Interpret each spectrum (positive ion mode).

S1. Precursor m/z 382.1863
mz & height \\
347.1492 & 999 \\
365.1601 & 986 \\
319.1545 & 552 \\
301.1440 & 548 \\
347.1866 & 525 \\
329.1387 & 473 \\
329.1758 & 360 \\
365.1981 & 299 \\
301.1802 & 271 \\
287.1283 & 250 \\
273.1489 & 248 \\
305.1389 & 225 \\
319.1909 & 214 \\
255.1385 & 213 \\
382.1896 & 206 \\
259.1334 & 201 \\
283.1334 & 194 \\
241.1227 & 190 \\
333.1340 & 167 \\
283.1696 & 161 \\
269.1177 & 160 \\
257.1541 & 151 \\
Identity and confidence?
Ion C19H28NO7+, likely [M+NH4]+ of C19H24O7; structure open. Observed at 375 s.
Annotated peaks: 241.1227: C16H17O2+; 255.1385: C17H19O2+; 257.1541: C17H21O2+; 259.1334: C16H19O3+; 269.1177: C17H17O3+; 273.1489: C17H21O3+; 283.1334: C18H19O3+; 287.1283: C17H19O4+; 301.1440: C18H21O4+; 305.1389: C17H21O5+; 319.1545: C18H23O5+; 329.1387: C19H21O5+; 333.1340: C18H21O6+; 347.1492: C19H23O6+; 365.1601: C19H25O7+; 382.1896: C19H28NO7+ (precursor)

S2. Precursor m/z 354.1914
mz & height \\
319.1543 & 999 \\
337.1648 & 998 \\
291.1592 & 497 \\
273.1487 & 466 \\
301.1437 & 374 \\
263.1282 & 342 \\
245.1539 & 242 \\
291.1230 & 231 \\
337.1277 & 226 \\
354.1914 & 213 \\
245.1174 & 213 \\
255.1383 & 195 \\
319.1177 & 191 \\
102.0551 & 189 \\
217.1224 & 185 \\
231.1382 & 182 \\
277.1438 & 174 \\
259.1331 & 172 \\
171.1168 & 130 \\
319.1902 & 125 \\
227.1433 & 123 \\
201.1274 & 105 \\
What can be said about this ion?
Composition C18H28NO6+; not identified further. Observed at 374 s.
Annotated peaks: 171.1168: C13H15+; 201.1274: C14H17O+; 217.1224: C14H17O2+; 227.1433: C16H19O+; 231.1382: C15H19O2+; 245.1174: C15H17O3+; 245.1539: C16H21O2+; 255.1383: C17H19O2+; 259.1331: C16H19O3+; 263.1282: C15H19O4+; 273.1487: C17H21O3+; 277.1438: C16H21O4+; 291.1230: C16H19O5+; 291.1592: C17H23O4+; 301.1437: C18H21O4+; 319.1543: C18H23O5+; 337.1648: C18H25O6+; 354.1914: C18H28NO6+ (precursor)

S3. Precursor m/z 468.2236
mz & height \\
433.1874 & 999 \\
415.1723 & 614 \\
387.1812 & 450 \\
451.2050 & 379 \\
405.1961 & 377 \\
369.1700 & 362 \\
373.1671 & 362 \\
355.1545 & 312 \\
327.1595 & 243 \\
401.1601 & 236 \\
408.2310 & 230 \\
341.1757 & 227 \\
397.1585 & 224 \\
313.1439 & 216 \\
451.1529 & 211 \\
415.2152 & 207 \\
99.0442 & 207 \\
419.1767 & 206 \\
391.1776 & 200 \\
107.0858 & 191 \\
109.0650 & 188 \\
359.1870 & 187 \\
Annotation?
Ion C23H34NO9+, likely [M+NH4]+ of C23H30O9; structure open. Observed at 375 s.
Annotated peaks: 99.0442: C5H7O2+; 107.0858: C8H11+; 109.0650: C7H9O+; 327.1595: C20H23O4+; 341.1757: C21H25O4+; 355.1545: C21H23O5+; 369.1700: C22H25O5+; 387.1812: C22H27O6+; 401.1601: C22H25O7+; 433.1874: C23H29O8+

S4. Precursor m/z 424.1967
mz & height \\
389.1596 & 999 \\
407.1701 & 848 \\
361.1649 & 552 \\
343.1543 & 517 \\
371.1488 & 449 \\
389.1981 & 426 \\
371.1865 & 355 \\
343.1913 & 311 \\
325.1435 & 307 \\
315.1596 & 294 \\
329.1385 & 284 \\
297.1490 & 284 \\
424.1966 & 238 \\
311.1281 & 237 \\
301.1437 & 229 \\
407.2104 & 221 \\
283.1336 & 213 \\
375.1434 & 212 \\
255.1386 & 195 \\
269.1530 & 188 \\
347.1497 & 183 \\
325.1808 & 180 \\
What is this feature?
Ion C21H30NO8+, likely [M+NH4]+ of C21H26O8; structure open. Observed at 374 s.
Annotated peaks: 255.1386: C17H19O2+; 269.1530: C18H21O2+; 283.1336: C18H19O3+; 297.1490: C19H21O3+; 301.1437: C18H21O4+; 311.1281: C19H19O4+; 315.1596: C19H23O4+; 325.1435: C20H21O4+; 329.1385: C19H21O5+; 343.1543: C20H23O5+; 347.1497: C19H23O6+; 361.1649: C20H25O6+; 371.1488: C21H23O6+; 375.1434: C20H23O7+; 389.1596: C21H25O7+; 407.1701: C21H27O8+; 424.1966: C21H30NO8+ (precursor)

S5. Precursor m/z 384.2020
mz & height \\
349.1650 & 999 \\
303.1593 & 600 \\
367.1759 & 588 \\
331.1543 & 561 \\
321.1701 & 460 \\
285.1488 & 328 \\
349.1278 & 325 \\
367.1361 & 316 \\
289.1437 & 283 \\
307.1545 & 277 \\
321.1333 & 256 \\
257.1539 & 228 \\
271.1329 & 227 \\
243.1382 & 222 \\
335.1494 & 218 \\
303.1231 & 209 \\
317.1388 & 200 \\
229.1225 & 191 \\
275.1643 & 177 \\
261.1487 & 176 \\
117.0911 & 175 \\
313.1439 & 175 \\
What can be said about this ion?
Ion C19H30NO7+, likely [M+NH4]+ of C19H26O7; structure open. Observed at 374 s.
Annotated peaks: 117.0911: C6H13O2+; 243.1382: C16H19O2+; 257.1539: C17H21O2+; 261.1487: C16H21O3+; 271.1329: C17H19O3+; 275.1643: C17H23O3+; 285.1488: C18H21O3+; 289.1437: C17H21O4+; 303.1231: C17H19O5+; 303.1593: C18H23O4+; 307.1545: C17H23O5+; 313.1439: C19H21O4+; 317.1388: C18H21O5+; 321.1333: C17H21O6+; 321.1701: C18H25O5+; 331.1543: C19H23O5+; 335.1494: C18H23O6+; 349.1650: C19H25O6+; 367.1759: C19H27O7+

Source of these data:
Source given for the study: Ocean Environmental Samples
MS platform: Q Exactive
Setting: ocean, CCE P2107 cruise
Method: Q Exactive
Dataset: 220420 CCEP2107JA EnvMetabOrbi
